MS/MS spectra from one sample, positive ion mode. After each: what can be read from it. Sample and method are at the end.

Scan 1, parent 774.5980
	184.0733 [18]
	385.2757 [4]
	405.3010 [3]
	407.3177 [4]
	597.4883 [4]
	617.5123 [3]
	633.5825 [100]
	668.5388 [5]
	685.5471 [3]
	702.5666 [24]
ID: The ion is C43H85NO8P+. Class: Glycerophospholipids. Retention 476 s.

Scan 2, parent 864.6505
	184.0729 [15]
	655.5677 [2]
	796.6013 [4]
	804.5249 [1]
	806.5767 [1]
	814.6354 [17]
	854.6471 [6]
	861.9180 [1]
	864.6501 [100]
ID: phosphatidylcholine; PC 42:5; C50H90NO8P; [M+H]+. Retention 447 s.

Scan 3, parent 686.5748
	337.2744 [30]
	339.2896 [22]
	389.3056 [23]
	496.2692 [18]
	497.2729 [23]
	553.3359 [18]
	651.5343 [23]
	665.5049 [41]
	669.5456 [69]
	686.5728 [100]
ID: Fragments are those of a diacylglycerol. Mass fits DG 40:6, C43H72O5, as [M+NH4]+. Retention 456 s.

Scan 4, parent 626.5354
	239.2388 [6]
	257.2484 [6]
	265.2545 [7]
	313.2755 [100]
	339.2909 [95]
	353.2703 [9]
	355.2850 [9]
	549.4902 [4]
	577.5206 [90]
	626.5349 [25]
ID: The ion is C37H72NO6+. Class: Glycerolipids. Retention 475 s.

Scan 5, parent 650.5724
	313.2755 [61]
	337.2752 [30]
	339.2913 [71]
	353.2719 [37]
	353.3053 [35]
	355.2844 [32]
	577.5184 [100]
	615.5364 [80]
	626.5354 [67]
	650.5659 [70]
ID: Level 4: C40H76NO5+. Retention 476 s.

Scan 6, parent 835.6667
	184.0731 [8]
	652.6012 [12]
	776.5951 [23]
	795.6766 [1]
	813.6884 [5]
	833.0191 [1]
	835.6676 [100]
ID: [M+Na]+ of SM 42:2;O2, C47H93N2O6P. Retention 466 s.

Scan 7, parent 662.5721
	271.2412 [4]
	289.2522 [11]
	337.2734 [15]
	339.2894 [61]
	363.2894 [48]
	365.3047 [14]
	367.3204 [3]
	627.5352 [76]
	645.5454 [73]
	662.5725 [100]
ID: DG 18:1_20:3, C41H72O5, [M+NH4]+; diacylglycerol by its class-specific fragments. Retention 468 s.

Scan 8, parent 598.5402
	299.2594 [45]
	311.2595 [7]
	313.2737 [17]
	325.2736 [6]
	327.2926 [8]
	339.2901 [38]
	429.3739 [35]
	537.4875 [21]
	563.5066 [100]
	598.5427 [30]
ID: DG 33:1, C36H68O5, [M+NH4]+; diacylglycerol by its class-specific fragments. Retention 458 s.

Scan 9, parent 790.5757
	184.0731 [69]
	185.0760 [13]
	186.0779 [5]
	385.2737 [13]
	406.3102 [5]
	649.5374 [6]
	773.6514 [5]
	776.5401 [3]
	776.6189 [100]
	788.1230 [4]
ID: Level 3: PC O-38:7 | C46H80NO7P | [M+H]+. Retention 449 s.

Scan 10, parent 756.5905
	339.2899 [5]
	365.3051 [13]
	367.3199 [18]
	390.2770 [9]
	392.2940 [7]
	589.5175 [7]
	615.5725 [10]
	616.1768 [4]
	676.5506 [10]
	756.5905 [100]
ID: The ion is C43H83NO7P+. Class: Glycerophospholipids. Retention 465 s.

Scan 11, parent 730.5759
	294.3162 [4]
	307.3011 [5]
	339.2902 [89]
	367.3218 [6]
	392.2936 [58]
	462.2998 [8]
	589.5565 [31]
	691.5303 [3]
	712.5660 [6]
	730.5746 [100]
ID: The ion is C41H81NO7P+. Class: Glycerophospholipids. Retention 461 s.

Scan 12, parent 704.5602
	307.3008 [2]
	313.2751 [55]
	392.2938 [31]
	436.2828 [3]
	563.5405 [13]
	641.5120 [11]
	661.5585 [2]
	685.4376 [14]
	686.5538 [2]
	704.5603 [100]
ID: The ion is C39H79NO7P+. Class: Glycerophospholipids. Retention 459 s.

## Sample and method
Sample origin: Rattus norvegicus
Preparation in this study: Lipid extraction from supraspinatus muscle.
Run details: setting: right shoulder; material: supraspinatus muscle; health: rotator cuff tear; time: 30 days after surgery
Data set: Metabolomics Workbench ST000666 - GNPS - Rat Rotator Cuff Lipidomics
Tags: Metabolomics Workbench, ST000666, MS analysis
